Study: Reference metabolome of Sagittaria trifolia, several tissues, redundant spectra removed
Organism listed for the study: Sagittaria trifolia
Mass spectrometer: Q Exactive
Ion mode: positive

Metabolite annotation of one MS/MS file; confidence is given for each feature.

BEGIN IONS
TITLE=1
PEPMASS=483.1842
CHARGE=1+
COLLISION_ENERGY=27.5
483.1836 100 C21H32NaO11+ (precursor)
317.0843 34 C11H18NaO9+
229.0685 1 C8H14NaO6+
133.1012 1
91.0546 1
105.0703 1
121.1012 1
318.0884 1
END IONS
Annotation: C21H32NaO11+; most likely C21H32O11 as [M+Na]+. No structure assigned.
Chance of each structure for C21H32O11 [M+Na]+: 0.16 C=C(C)C1CC=C(C(=O)OC2OC(COC3OCC(O)C(O)C3O)C(O)C(O)C2O)CC1; 0.04 CC1(C)C2CC=C(C(=O)OC3OC(COC4OCC(O)C(O)C4O)C(O)C(O)C3O)C1C2; 0.80 something else

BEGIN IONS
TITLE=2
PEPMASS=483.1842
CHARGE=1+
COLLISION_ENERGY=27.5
483.1836 100 C21H32NaO11+ (precursor)
317.0843 34 C11H18NaO9+
229.0685 1 C8H14NaO6+
133.1012 1
91.0546 1
105.0703 1
121.1012 1
318.0884 1
END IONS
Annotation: C21H32NaO11+; most likely C21H32O11 as [M+Na]+. No structure assigned.
Chance of each structure for C21H32O11 [M+Na]+: 0.16 C=C(C)C1CC=C(C(=O)OC2OC(COC3OCC(O)C(O)C3O)C(O)C(O)C2O)CC1; 0.04 CC1(C)C2CC=C(C(=O)OC3OC(COC4OCC(O)C(O)C4O)C(O)C(O)C3O)C1C2; 0.80 something else

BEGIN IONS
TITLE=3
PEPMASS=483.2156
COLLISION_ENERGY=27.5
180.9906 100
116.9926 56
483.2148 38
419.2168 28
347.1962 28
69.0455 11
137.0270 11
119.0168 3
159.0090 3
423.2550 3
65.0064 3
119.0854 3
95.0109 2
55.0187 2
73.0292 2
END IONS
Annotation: No confident match or formula.

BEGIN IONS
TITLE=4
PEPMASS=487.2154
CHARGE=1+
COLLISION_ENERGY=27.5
487.2151 100 C21H36NaO11+ (precursor)
317.0843 29 C11H18NaO9+
229.0687 2 C8H14NaO6+
185.0423 1
81.0705 1
318.0873 1
239.1610 1
END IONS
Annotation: C21H36NaO11+; most likely C21H36O11 as [M+Na]+. No structure assigned.

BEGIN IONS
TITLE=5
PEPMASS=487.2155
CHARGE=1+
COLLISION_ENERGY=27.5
487.2151 100 C21H36NaO11+ (precursor)
317.0844 39 C11H18NaO9+
229.0686 3 C8H14NaO6+
149.0235 2 C8H5O3+
185.0422 1
END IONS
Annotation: C21H36NaO11+; most likely C21H36O11 as [M+Na]+. No structure assigned.

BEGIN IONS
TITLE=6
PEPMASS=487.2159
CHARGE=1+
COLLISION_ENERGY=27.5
487.2150 100 C21H36NaO11+ (precursor)
333.0791 42 C11H18NaO10+
335.0949 18 C11H20NaO10+
337.1068 9
355.1173 6
201.0550 6 C12H9O3+
305.0811 5
137.0598 5 C8H9O2+
290.0569 3
262.0628 2
234.0682 2
201.0371 2
277.0861 1
86.0971 1
177.0550 1
275.0753 1
325.1080 1
98.9758 1
END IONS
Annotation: C21H36NaO11+; most likely C21H36O11 as [M+Na]+. No structure assigned.
Chance of each structure for C21H36O11 [M+Na]+: 0.10 C=CC(C)(CCC=C(C)CO)OC1OC(COC2OCC(O)C(O)C2O)C(O)C(O)C1O; 0.05 C=CC(C)(CCC=C(C)CO)OC1OC(COC2OCC(O)(CO)C2O)C(O)C(O)C1O; 0.85 something else

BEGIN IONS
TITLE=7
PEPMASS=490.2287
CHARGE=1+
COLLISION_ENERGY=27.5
123.0807 100 C8H11O+
85.0291 69 C4H5O2+
225.1485 48 C13H21O3+
97.0290 35 C5H5O2+
127.0391 32 C6H7O3+
73.0292 29 C3H5O2+
207.1381 27 C13H19O2+
145.0497 27 C6H9O4+
69.0343 26 C4H5O+
105.0188 17 C3H5O4+
87.0083 14 C3H3O3+
160.9734 14
81.0342 14 C5H5O+
109.0288 13 C6H5O2+
133.0497 11 C5H9O4+
121.1014 11 C9H13+
115.0393 11 C5H7O3+
181.1223 10 C11H17O2+
END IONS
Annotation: C22H36NO11+; most likely C22H32O11 as [M+NH4]+. No structure assigned.

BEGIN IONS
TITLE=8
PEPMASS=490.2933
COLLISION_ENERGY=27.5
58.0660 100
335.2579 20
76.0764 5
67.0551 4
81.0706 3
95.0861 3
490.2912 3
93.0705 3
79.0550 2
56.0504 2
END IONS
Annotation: Not annotated.
